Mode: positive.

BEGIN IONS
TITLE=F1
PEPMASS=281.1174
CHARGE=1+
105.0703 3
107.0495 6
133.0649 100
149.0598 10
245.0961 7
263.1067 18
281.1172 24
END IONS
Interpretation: The ion is C18H17O3+. Likely class: Furanoid lignans. Confidence 0.98. Observed at 3.7 min.
Candidates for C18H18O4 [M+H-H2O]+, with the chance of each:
  Enterolactone, O=C1OCC(Cc2cccc(O)c2)C1Cc1cccc(O)c1 30%
  none of these 70%
Peaks:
  m/z 281.1172 precursor
  m/z 263.1067 C18H15O2+ (H2O lost)
  m/z 245.0961 C18H13O+ (2 H2O lost)
  m/z 149.0598 C9H9O2+ (C9H8O lost)
  m/z 133.0649 C9H9O+ (C9H8O2 lost)
  m/z 107.0495 C7H7O+ (C11H10O2 lost)

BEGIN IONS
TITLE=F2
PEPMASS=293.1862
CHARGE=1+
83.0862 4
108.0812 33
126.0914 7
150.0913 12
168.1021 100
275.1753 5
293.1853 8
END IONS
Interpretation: The ion is C16H25N2O3+. Confidence 0.98. Observed at 4.0 min.
Peaks:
  m/z 293.1853 precursor
  m/z 275.1753 C16H23N2O2+ (H2O lost)
  m/z 168.1021 C9H14NO2+ (C7H11NO lost)
  m/z 150.0913 C9H12NO+ (C7H13NO2 lost)
  m/z 126.0914 C7H12NO+ (C9H13NO2 lost)
  m/z 108.0812 C7H10N+ (C9H15NO3 lost)
  m/z 83.0862 C6H11+

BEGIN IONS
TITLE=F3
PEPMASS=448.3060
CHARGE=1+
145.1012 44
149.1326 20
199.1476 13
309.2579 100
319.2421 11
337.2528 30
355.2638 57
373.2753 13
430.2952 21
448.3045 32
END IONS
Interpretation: The ion is C26H42NO5+. Likely class: Steroids and steroid derivatives. Confidence 1.00. Observed at 4.1 min.
Peaks:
  m/z 448.3045 precursor
  m/z 430.2952 C26H40NO4+ (H2O lost)
  m/z 373.2753 C24H37O3+ (C2H5NO2 lost)
  m/z 355.2638 C24H35O2+ (C2H7NO3 lost)
  m/z 337.2528 C24H33O+ (C2H9NO4 lost)
  m/z 319.2421 C24H31+ (C2H11NO5 lost)
  m/z 309.2579 C23H33+ (C3H9NO5 lost)
  m/z 149.1326 C11H17+
  m/z 145.1012 C11H13+

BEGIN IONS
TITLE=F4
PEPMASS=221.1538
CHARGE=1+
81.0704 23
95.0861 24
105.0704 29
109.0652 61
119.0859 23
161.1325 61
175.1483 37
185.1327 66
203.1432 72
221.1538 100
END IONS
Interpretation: The ion is C14H21O2+. Confidence 0.99. Observed at 4.2 min.
Peaks:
  m/z 221.1538 precursor
  m/z 203.1432 C14H19O+ (H2O lost)
  m/z 185.1327 C14H17+ (2 H2O lost)
  m/z 175.1483 C13H19+ (CH2O2 lost)
  m/z 161.1325 C12H17+ (C2H4O2 lost)
  m/z 119.0859 C9H11+ (C5H10O2 lost)
  m/z 109.0652 C7H9O+ (C7H12O lost)
  m/z 105.0704 C8H9+ (C6H12O2 lost)
  m/z 95.0861 C7H11+ (C7H10O2 lost)
  m/z 81.0704 C6H9+ (C8H12O2 lost)

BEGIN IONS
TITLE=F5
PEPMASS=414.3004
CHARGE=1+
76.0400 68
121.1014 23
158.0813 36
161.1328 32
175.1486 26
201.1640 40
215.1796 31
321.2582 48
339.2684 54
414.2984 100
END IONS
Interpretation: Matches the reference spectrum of Glycoursodeoxycholic acid. Formula C26H43NO5, ion [M+H-2H2O]+, structure CC(CCC(=O)NCC(=O)O)C1CCC2C3C(O)CC4CC(O)CCC4(C)C3CCC12C. Compound class: Lipids and lipid-like molecules > Steroids and steroid derivatives. Observed at 4.3 min.
Peaks:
  m/z 414.2984 precursor
  m/z 339.2684 C24H35O+ (C2H5NO2 lost)
  m/z 321.2582 C24H33+ (C2H7NO3 lost)
  m/z 215.1796 C16H23+ (C10H17NO3 lost)
  m/z 201.1640 C15H21+
  m/z 175.1486 C13H19+
  m/z 161.1328 C12H17+
  m/z 158.0813 C7H12NO3+ from *C(C)CCC(=O)NCC(=O)O
  m/z 121.1014 C9H13+
  m/z 76.0400 C2H6NO2+

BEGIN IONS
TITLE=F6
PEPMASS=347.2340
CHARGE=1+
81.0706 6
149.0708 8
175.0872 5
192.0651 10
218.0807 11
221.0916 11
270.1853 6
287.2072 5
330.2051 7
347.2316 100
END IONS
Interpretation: Not annotated. Observed at 4.3 min.

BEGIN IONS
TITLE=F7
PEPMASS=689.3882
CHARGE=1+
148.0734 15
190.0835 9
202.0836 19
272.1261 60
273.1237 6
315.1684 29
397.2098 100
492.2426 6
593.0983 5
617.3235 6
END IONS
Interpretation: Not annotated. Observed at 4.3 min.

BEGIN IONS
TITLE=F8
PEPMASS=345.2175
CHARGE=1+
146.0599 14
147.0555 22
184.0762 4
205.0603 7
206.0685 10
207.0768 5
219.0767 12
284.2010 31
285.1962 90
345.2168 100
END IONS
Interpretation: C20H29N2O3+; most likely C20H28N2O3 as [M+H]+. No structure assigned. Confidence 0.85. Observed at 4.4 min.
Peaks:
  m/z 345.2168 precursor
  m/z 285.1962 C18H25N2O+ (C2H4O2 lost)
  m/z 284.2010 C19H26NO+ (CH3NO2 lost)
  m/z 219.0767 C11H11N2O3+ (C9H18 lost)
  m/z 207.0768 C10H11N2O3+ (C10H18 lost)
  m/z 206.0685 C10H10N2O3+•
  m/z 205.0603 C10H9N2O3+ (C10H20 lost)
  m/z 184.0762 C12H10NO+ (C8H19NO2 lost)
  m/z 147.0555 C8H7N2O+ (C12H22O2 lost)
  m/z 146.0599 C9H8NO+ (C11H21NO2 lost)

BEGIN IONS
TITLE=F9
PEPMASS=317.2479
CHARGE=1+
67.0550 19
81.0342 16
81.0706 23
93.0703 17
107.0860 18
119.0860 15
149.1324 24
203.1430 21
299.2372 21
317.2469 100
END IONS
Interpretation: The ion is C21H33O2+. Confidence 1.00. Observed at 4.4 min.
Peaks:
  m/z 317.2469 precursor
  m/z 299.2372 C21H31O+ (H2O lost)
  m/z 203.1430 C14H19O+ (C7H14O lost)
  m/z 149.1324 C11H17+ (C10H16O2 lost)
  m/z 119.0860 C9H11+ (C12H22O2 lost)
  m/z 107.0860 C8H11+
  m/z 93.0703 C7H9+
  m/z 81.0706 C6H9+
  m/z 81.0342 C5H5O+
  m/z 67.0550 C5H7+

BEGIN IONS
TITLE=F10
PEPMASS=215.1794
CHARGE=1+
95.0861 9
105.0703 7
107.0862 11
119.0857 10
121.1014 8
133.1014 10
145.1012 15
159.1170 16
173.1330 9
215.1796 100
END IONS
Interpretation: The ion is C16H23+. Confidence 1.00. Observed at 4.4 min.
Peaks:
  m/z 215.1796 precursor
  m/z 173.1330 C13H17+ (C3H6 lost)
  m/z 159.1170 C12H15+ (C4H8 lost)
  m/z 145.1012 C11H13+ (C5H10 lost)
  m/z 133.1014 C10H13+ (C6H10 lost)
  m/z 121.1014 C9H13+ (C7H10 lost)
  m/z 119.0857 C9H11+ (C7H12 lost)
  m/z 107.0862 C8H11+ (C8H12 lost)
  m/z 105.0703 C8H9+ (C8H14 lost)
  m/z 95.0861 C7H11+ (C9H12 lost)

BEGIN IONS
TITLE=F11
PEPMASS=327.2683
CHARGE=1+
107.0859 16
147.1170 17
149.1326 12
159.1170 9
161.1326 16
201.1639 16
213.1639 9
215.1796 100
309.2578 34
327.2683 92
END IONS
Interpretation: The ion is C23H35O+. Likely class: Steroids and steroid derivatives. Confidence 1.00. Observed at 4.4 min.
Peaks:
  m/z 327.2683 precursor
  m/z 309.2578 C23H33+ (H2O lost)
  m/z 215.1796 C16H23+ (C7H12O lost)
  m/z 213.1639 C16H21+ (C7H14O lost)
  m/z 201.1639 C15H21+ (C8H14O lost)
  m/z 161.1326 C12H17+ (C11H18O lost)
  m/z 159.1170 C12H15+ (C11H20O lost)
  m/z 149.1326 C11H17+ (C12H18O lost)
  m/z 147.1170 C11H15+ (C12H20O lost)
  m/z 107.0859 C8H11+

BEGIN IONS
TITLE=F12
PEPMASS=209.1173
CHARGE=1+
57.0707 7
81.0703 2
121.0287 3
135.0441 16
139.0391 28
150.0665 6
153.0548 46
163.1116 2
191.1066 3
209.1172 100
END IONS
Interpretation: The ion is C12H17O3+. Confidence 1.00. Observed at 4.5 min.
Peaks:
  m/z 209.1172 precursor
  m/z 191.1066 C12H15O2+ (H2O lost)
  m/z 163.1116 C11H15O+ (CH2O2 lost)
  m/z 153.0548 C8H9O3+ (C4H8 lost)
  m/z 139.0391 C7H7O3+ (C5H10 lost)
  m/z 135.0441 C8H7O2+ (C4H10O lost)
  m/z 121.0287 C7H5O2+ (C5H12O lost)
  m/z 57.0707 C4H9+ (C8H8O3 lost)

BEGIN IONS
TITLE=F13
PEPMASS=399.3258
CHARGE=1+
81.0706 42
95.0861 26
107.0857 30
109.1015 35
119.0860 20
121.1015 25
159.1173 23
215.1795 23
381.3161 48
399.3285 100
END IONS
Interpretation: The ion is C27H43O2+. Likely class: Steroids and steroid derivatives. Confidence 1.00. Observed at 4.5 min.
Peaks:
  m/z 399.3285 precursor
  m/z 381.3161 C27H41O+ (H2O lost)
  m/z 215.1795 C16H23+ (C11H20O2 lost)
  m/z 159.1173 C12H15+
  m/z 121.1015 C9H13+
  m/z 119.0860 C9H11+
  m/z 109.1015 C8H13+
  m/z 107.0857 C8H11+
  m/z 95.0861 C7H11+
  m/z 81.0706 C6H9+

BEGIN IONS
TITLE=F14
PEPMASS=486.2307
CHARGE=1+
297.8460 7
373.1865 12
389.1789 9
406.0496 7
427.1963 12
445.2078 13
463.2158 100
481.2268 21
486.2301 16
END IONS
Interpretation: Unassigned. Observed at 4.5 min.

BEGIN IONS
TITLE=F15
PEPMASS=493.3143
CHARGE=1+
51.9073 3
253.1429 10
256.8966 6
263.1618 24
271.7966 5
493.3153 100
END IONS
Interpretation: Unknown. Observed at 4.6 min.

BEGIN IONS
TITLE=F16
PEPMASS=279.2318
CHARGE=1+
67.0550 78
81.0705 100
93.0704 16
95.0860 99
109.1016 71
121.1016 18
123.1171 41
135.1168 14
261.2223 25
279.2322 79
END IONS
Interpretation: The ion is C18H31O2+. Likely class: Fatty Acyls. Confidence 1.00. Observed at 4.6 min.
Peaks:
  m/z 279.2322 precursor
  m/z 261.2223 C18H29O+ (H2O lost)
  m/z 135.1168 C10H15+ (C8H16O2 lost)
  m/z 123.1171 C9H15+ (C9H16O2 lost)
  m/z 121.1016 C9H13+ (C9H18O2 lost)
  m/z 109.1016 C8H13+ (C10H18O2 lost)
  m/z 95.0860 C7H11+ (C11H20O2 lost)
  m/z 93.0704 C7H9+ (C11H22O2 lost)
  m/z 81.0705 C6H9+ (C12H22O2 lost)
  m/z 67.0550 C5H7+

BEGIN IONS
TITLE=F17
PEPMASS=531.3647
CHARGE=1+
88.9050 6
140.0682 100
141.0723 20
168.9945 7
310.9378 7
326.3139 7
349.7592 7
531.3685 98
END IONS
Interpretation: No annotation. Observed at 4.6 min.

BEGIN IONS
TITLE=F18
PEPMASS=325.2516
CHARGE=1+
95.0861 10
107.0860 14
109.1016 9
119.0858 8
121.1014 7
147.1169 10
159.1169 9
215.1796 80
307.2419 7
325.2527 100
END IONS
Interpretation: The ion is C23H33O+. Confidence 0.99. Observed at 4.6 min.
Peaks:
  m/z 325.2527 precursor
  m/z 307.2419 C23H31+ (H2O lost)
  m/z 215.1796 C16H23+ (C7H10O lost)
  m/z 159.1169 C12H15+ (C11H18O lost)
  m/z 147.1169 C11H15+ (C12H18O lost)
  m/z 121.1014 C9H13+
  m/z 119.0858 C9H11+
  m/z 109.1016 C8H13+
  m/z 107.0860 C8H11+
  m/z 95.0861 C7H11+

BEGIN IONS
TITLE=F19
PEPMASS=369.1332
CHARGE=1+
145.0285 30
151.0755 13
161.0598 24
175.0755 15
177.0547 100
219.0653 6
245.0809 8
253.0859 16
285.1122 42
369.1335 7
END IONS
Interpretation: Putatively curcumin (C21H20O6, [M+H]+): c1cc(O)c(OC)cc1C=CC(=O)CC(=O)C=Cc1ccc(O)c(OC)c1 Alternative with the same formula: COc1ccc(C=CC(=O)CC(=O)C=Cc2cccc(O)c2OC)cc1O. Compound class: Phenylpropanoids and polyketides / Diarylheptanoids. Observed at 4.6 min.
Peaks:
  m/z 369.1335 precursor
  m/z 285.1122 C17H17O4+ (C4H4O2 lost)
  m/z 253.0859 C16H13O3+ (C5H8O3 lost)
  m/z 245.0809 C14H13O4+ (C7H8O2 lost)
  m/z 219.0653 C12H11O4+ (C9H10O2 lost)
  m/z 177.0547 C10H9O3+ (C11H12O3 lost)
  m/z 175.0755 C11H11O2+ (C10H10O4 lost)
  m/z 161.0598 C10H9O2+
  m/z 151.0755 C9H11O2+
  m/z 145.0285 C9H5O2+

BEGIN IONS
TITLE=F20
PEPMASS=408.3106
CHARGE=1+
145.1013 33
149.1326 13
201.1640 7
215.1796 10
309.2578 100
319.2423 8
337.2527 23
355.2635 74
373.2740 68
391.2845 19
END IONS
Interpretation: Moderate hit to 12-Ketolithocholic acid, CC(CCC(=O)O)C1CCC2C3CCC4CC(O)CCC4(C)C3CC(=O)C12C; C24H38O4 as [M+NH4]+. The formula is firmer than the structure. Belongs to Lipids and lipid-like molecules / Steroids and steroid derivatives. Observed at 4.6 min.
Peaks:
  m/z 391.2845 C24H39O4+ (NH3 lost)
  m/z 373.2740 C24H37O3+ (H2O + NH3 lost)
  m/z 355.2635 C24H35O2+ (2 H2O + NH3 lost)
  m/z 337.2527 C24H33O+ (H9NO3 lost)
  m/z 309.2578 C23H33+ (CH9NO4 lost)
  m/z 215.1796 C16H23+ (C8H19NO4 lost)
  m/z 201.1640 C15H21+
  m/z 149.1326 C11H17+
  m/z 145.1013 C11H13+

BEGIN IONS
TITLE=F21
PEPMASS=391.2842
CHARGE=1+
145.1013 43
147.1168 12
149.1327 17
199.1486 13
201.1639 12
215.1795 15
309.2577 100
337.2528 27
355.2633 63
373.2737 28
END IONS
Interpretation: [M+H]+, C24H38O4, CC(CCC(=O)O)C1CCC2C3CCC4CC(O)CCC4(C)C3CC(=O)C12C, 12-Ketolithocholic acid [level 2] Isomers are not excluded. Class: Steroids and steroid derivatives. Co-elutes with F20, which gives this ion as a fragment: possibly formed in the source. Observed at 4.7 min.
Peaks:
  m/z 373.2737 C24H37O3+ (H2O lost)
  m/z 355.2633 C24H35O2+ (2 H2O lost)
  m/z 337.2528 C24H33O+ (3 H2O lost)
  m/z 309.2577 C23H33+ (CH6O4 lost)
  m/z 215.1795 C16H23+ (C8H16O4 lost)
  m/z 201.1639 C15H21+ (C9H18O4 lost)
  m/z 199.1486 C15H19+ (C9H20O4 lost)
  m/z 149.1327 C11H17+
  m/z 147.1168 C11H15+
  m/z 145.1013 C11H13+

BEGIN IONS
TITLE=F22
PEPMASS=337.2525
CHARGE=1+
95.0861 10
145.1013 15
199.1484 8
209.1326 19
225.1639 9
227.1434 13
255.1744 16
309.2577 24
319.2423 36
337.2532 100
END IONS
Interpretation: The ion is C24H33O+. May be an in-source fragment. Confidence 0.90. Observed at 4.7 min.
Peaks:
  m/z 337.2532 precursor
  m/z 319.2423 C24H31+ (H2O lost)
  m/z 309.2577 C23H33+ (CO lost)
  m/z 255.1744 C18H23O+ (C6H10 lost)
  m/z 227.1434 C16H19O+ (C8H14 lost)
  m/z 225.1639 C17H21+ (C7H12O lost)
  m/z 209.1326 C16H17+ (C8H16O lost)
  m/z 199.1484 C15H19+ (C9H14O lost)
  m/z 145.1013 C11H13+ (C13H20O lost)
  m/z 95.0861 C7H11+

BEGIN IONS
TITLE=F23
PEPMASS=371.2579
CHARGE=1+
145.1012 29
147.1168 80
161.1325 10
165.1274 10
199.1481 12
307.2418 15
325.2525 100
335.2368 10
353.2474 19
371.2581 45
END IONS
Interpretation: The ion is C24H35O3+. Likely class: Steroids and steroid derivatives. May be an in-source fragment. Confidence 1.00. Observed at 4.7 min.
Peaks:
  m/z 371.2581 precursor
  m/z 353.2474 C24H33O2+ (H2O lost)
  m/z 335.2368 C24H31O+ (2 H2O lost)
  m/z 325.2525 C23H33O+ (CH2O2 lost)
  m/z 307.2418 C23H31+ (CH2O2 + H2O lost)
  m/z 199.1481 C15H19+ (C9H16O3 lost)
  m/z 165.1274 C11H17O+
  m/z 161.1325 C12H17+
  m/z 147.1168 C11H15+
  m/z 145.1012 C11H13+

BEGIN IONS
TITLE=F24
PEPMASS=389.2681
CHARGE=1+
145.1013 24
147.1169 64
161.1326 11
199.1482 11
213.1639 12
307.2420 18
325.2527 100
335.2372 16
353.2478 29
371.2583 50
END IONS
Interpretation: The ion is C24H37O4+. Likely class: Steroids and steroid derivatives. Confidence 1.00. Observed at 4.7 min.
Peaks:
  m/z 371.2583 C24H35O3+ (H2O lost)
  m/z 353.2478 C24H33O2+ (2 H2O lost)
  m/z 335.2372 C24H31O+ (3 H2O lost)
  m/z 325.2527 C23H33O+ (CH2O2 + H2O lost)
  m/z 307.2420 C23H31+ (CH6O4 lost)
  m/z 213.1639 C16H21+ (C8H16O4 lost)
  m/z 199.1482 C15H19+ (C9H18O4 lost)
  m/z 161.1326 C12H17+
  m/z 147.1169 C11H15+
  m/z 145.1013 C11H13+

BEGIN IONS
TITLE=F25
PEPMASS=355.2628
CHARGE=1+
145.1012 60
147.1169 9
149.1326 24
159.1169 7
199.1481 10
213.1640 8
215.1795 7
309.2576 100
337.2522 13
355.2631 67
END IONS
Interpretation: The ion is C24H35O2+. Likely class: Steroids and steroid derivatives. May be an in-source fragment. Confidence 1.00. Observed at 4.7 min.
Peaks:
  m/z 355.2631 precursor
  m/z 337.2522 C24H33O+ (H2O lost)
  m/z 309.2576 C23H33+ (CH2O2 lost)
  m/z 215.1795 C16H23+ (C8H12O2 lost)
  m/z 213.1640 C16H21+ (C8H14O2 lost)
  m/z 199.1481 C15H19+ (C9H16O2 lost)
  m/z 159.1169 C12H15+ (C12H20O2 lost)
  m/z 149.1326 C11H17+
  m/z 147.1169 C11H15+
  m/z 145.1012 C11H13+

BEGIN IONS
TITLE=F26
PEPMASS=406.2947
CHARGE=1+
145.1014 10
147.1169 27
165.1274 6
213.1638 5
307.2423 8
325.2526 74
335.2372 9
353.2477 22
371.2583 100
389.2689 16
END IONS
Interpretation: The ion is C24H40NO4+. Likely class: Steroids and steroid derivatives. Confidence 1.00. Observed at 4.7 min.
Peaks:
  m/z 389.2689 C24H37O4+ (NH3 lost)
  m/z 371.2583 C24H35O3+ (H2O + NH3 lost)
  m/z 353.2477 C24H33O2+ (2 H2O + NH3 lost)
  m/z 335.2372 C24H31O+ (H9NO3 lost)
  m/z 325.2526 C23H33O+ (CH7NO3 lost)
  m/z 307.2423 C23H31+ (CH9NO4 lost)
  m/z 213.1638 C16H21+ (C8H19NO4 lost)
  m/z 165.1274 C11H17O+
  m/z 147.1169 C11H15+
  m/z 145.1014 C11H13+

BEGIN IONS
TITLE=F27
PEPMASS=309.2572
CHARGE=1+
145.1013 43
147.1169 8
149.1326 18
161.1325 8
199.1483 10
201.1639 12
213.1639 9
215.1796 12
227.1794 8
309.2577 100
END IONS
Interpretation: The ion is C23H33+. May be an in-source fragment. Confidence 0.97. Observed at 4.7 min.
Peaks:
  m/z 309.2577 precursor
  m/z 227.1794 C17H23+ (C6H10 lost)
  m/z 215.1796 C16H23+ (C7H10 lost)
  m/z 213.1639 C16H21+ (C7H12 lost)
  m/z 201.1639 C15H21+ (C8H12 lost)
  m/z 199.1483 C15H19+ (C8H14 lost)
  m/z 161.1325 C12H17+ (C11H16 lost)
  m/z 149.1326 C11H17+ (C12H16 lost)
  m/z 147.1169 C11H15+ (C12H18 lost)
  m/z 145.1013 C11H13+ (C12H20 lost)

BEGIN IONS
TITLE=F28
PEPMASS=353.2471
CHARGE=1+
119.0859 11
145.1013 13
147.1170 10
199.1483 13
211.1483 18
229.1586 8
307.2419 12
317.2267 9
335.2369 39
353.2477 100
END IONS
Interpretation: The ion is C24H33O2+. Likely class: Steroids and steroid derivatives. May be an in-source fragment. Confidence 1.00. Observed at 4.7 min.
Peaks:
  m/z 353.2477 precursor
  m/z 335.2369 C24H31O+ (H2O lost)
  m/z 317.2267 C24H29+ (2 H2O lost)
  m/z 307.2419 C23H31+ (CH2O2 lost)
  m/z 229.1586 C16H21O+ (C8H12O lost)
  m/z 211.1483 C16H19+ (C8H14O2 lost)
  m/z 199.1483 C15H19+ (C9H14O2 lost)
  m/z 147.1170 C11H15+
  m/z 145.1013 C11H13+
  m/z 119.0859 C9H11+

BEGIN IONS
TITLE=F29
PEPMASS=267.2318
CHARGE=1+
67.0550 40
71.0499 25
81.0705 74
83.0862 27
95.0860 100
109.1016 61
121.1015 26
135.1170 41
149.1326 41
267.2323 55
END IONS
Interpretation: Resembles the [M+H]+ spectrum of FA 20:2 (m/z 309.2788); the precursor differs by -C3H6. Likely C17H30O2, observed as [M+H]+. Most simply C3H6 fewer (shorter chain), position undetermined. The link is tentative. Observed at 4.7 min.
Peaks:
  m/z 267.2323 precursor
  m/z 149.1326 C11H17+ (C6H14O2 lost)
  m/z 135.1170 C10H15+ (C7H16O2 lost)
  m/z 121.1015 C9H13+ (C8H18O2 lost)
  m/z 109.1016 C8H13+ (C9H18O2 lost)
  m/z 95.0860 C7H11+ (C10H20O2 lost)
  m/z 83.0862 C6H11+ (C11H20O2 lost)
  m/z 81.0705 C6H9+ (C11H22O2 lost)
  m/z 67.0550 C5H7+

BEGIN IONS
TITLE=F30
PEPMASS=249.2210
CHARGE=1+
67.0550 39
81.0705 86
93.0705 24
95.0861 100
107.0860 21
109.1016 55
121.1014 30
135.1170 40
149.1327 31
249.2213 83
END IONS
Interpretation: The ion is C17H29O+. Confidence 1.00. Observed at 4.7 min.
Peaks:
  m/z 249.2213 precursor
  m/z 149.1327 C11H17+ (C6H12O lost)
  m/z 135.1170 C10H15+ (C7H14O lost)
  m/z 121.1014 C9H13+ (C8H16O lost)
  m/z 109.1016 C8H13+ (C9H16O lost)
  m/z 107.0860 C8H11+ (C9H18O lost)
  m/z 95.0861 C7H11+ (C10H18O lost)
  m/z 93.0705 C7H9+ (C10H20O lost)
  m/z 81.0705 C6H9+ (C11H20O lost)
  m/z 67.0550 C5H7+ (C12H22O lost)

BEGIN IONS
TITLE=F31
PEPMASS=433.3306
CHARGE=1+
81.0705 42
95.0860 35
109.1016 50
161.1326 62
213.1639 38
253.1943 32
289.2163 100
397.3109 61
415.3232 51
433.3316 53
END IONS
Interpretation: The ion is C27H45O4+. Confidence 1.00. Observed at 4.7 min.
Candidates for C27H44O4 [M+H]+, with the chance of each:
  Calcitetrol, C=C1C(=CC=C2CCCC3(C)C2CCC3C(C)CCC(O)C(C)(C)O)CC(O)CC1O 15%
  none of these 85%
Peaks:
  m/z 433.3316 precursor
  m/z 415.3232 C27H43O3+ (H2O lost)
  m/z 397.3109 C27H41O2+ (2 H2O lost)
  m/z 289.2163 C19H29O2+ (C8H16O2 lost)
  m/z 213.1639 C16H21+
  m/z 161.1326 C12H17+
  m/z 109.1016 C8H13+
  m/z 95.0860 C7H11+
  m/z 81.0705 C6H9+

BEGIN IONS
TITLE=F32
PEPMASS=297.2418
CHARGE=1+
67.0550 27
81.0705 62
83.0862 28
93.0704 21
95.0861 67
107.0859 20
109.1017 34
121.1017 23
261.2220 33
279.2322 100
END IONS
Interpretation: The ion is C18H33O3+. Confidence 1.00. Observed at 4.7 min.
Peaks:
  m/z 279.2322 C18H31O2+ (H2O lost)
  m/z 261.2220 C18H29O+ (2 H2O lost)
  m/z 121.1017 C9H13+ (C9H20O3 lost)
  m/z 109.1017 C8H13+ (C10H20O3 lost)
  m/z 107.0859 C8H11+ (C10H22O3 lost)
  m/z 95.0861 C7H11+
  m/z 93.0704 C7H9+
  m/z 83.0862 C6H11+
  m/z 81.0705 C6H9+
  m/z 67.0550 C5H7+

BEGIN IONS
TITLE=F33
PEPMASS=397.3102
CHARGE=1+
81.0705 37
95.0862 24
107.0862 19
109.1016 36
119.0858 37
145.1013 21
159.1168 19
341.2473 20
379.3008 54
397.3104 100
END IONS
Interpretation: The ion is C27H41O2+. Likely class: Steroids and steroid derivatives. Confidence 1.00. Co-elutes with F31, which gives this ion as a fragment: possibly formed in the source. Observed at 4.8 min.
Peaks:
  m/z 397.3104 precursor
  m/z 379.3008 C27H39O+ (H2O lost)
  m/z 341.2473 C23H33O2+ (C4H8 lost)
  m/z 159.1168 C12H15+
  m/z 145.1013 C11H13+
  m/z 119.0858 C9H11+
  m/z 109.1016 C8H13+
  m/z 107.0862 C8H11+
  m/z 95.0862 C7H11+
  m/z 81.0705 C6H9+

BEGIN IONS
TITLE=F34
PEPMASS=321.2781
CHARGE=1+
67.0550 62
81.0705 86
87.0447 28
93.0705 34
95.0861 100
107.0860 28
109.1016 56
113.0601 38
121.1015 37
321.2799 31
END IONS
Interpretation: The ion is C21H37O2+. Confidence 1.00. Observed at 4.8 min.
Peaks:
  m/z 321.2799 precursor
  m/z 121.1015 C9H13+
  m/z 113.0601 C6H9O2+
  m/z 109.1016 C8H13+
  m/z 107.0860 C8H11+
  m/z 95.0861 C7H11+
  m/z 93.0705 C7H9+
  m/z 87.0447 C4H7O2+
  m/z 81.0705 C6H9+
  m/z 67.0550 C5H7+

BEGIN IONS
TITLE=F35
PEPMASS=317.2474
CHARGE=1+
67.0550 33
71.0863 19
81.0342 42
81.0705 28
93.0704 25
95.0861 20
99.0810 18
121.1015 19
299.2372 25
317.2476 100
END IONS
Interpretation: The ion is C21H33O2+. Confidence 0.96. Observed at 4.9 min.
Peaks:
  m/z 317.2476 precursor
  m/z 299.2372 C21H31O+ (H2O lost)
  m/z 121.1015 C9H13+ (C12H20O2 lost)
  m/z 99.0810 C6H11O+
  m/z 95.0861 C7H11+
  m/z 93.0704 C7H9+
  m/z 81.0705 C6H9+
  m/z 81.0342 C5H5O+
  m/z 71.0863 C5H11+
  m/z 67.0550 C5H7+

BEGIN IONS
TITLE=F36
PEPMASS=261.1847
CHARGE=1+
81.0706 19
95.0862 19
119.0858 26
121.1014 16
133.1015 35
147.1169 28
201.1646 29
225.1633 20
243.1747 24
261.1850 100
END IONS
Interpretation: The ion is C17H25O2+. May be an in-source fragment. Confidence 1.00. Observed at 4.9 min.
Peaks:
  m/z 261.1850 precursor
  m/z 243.1747 C17H23O+ (H2O lost)
  m/z 201.1646 C15H21+ (C2H4O2 lost)
  m/z 147.1169 C11H15+ (C6H10O2 lost)
  m/z 133.1015 C10H13+ (C7H12O2 lost)
  m/z 121.1014 C9H13+ (C8H12O2 lost)
  m/z 119.0858 C9H11+ (C8H14O2 lost)
  m/z 95.0862 C7H11+ (C10H14O2 lost)
  m/z 81.0706 C6H9+ (C11H16O2 lost)

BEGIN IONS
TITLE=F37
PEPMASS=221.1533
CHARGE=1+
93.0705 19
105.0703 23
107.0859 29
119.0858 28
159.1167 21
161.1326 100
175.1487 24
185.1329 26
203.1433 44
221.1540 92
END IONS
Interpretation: The ion is C14H21O2+. Confidence 1.00. Observed at 4.9 min.
Peaks:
  m/z 221.1540 precursor
  m/z 203.1433 C14H19O+ (H2O lost)
  m/z 185.1329 C14H17+ (2 H2O lost)
  m/z 175.1487 C13H19+ (CH2O2 lost)
  m/z 161.1326 C12H17+ (C2H4O2 lost)
  m/z 159.1167 C12H15+ (C2H6O2 lost)
  m/z 119.0858 C9H11+ (C5H10O2 lost)
  m/z 107.0859 C8H11+ (C6H10O2 lost)
  m/z 105.0703 C8H9+ (C6H12O2 lost)
  m/z 93.0705 C7H9+ (C7H12O2 lost)

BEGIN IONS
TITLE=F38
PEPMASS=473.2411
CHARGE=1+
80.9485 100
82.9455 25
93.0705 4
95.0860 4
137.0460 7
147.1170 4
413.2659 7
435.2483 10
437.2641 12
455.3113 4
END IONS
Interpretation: Not annotated. Observed at 4.9 min.

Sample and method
Source: Homo sapiens
Mass spectrometer: Q Exactive
Time: visit T2
Clinical group: rheumatoid arthritis
Material: feces
Extract: methanol-water (1:1)
Method: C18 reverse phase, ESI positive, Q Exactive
Treatment: anti-inflammatory diet
Title: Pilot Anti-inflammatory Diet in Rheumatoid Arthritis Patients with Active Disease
Keywords: rheumatoid arthritis, diet
